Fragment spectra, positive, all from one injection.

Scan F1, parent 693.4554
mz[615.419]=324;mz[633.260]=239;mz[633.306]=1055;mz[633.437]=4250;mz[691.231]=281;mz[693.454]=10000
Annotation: Unassigned. Observed at 142 s.

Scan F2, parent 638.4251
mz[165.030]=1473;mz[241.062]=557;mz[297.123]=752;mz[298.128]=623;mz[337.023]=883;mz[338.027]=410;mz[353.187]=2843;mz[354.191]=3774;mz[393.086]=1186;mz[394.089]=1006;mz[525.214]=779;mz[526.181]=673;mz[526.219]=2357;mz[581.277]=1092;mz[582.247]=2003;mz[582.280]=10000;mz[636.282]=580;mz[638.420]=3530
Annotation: Unassigned. Observed at 200 s.

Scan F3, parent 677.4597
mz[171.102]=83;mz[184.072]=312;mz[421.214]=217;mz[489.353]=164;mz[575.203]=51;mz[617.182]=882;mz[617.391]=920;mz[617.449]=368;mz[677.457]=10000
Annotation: Not annotated. Observed at 216 s.

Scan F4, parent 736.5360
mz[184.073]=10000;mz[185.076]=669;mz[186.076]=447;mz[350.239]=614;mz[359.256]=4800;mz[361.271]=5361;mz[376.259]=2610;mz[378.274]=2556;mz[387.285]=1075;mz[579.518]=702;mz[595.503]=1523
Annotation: Unknown. Observed at 391 s.

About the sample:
Source: Homo sapiens
Preparation in this study: Serum lipid extraction.
Material: serum
Method: LC-QTOF positive mode
Clinical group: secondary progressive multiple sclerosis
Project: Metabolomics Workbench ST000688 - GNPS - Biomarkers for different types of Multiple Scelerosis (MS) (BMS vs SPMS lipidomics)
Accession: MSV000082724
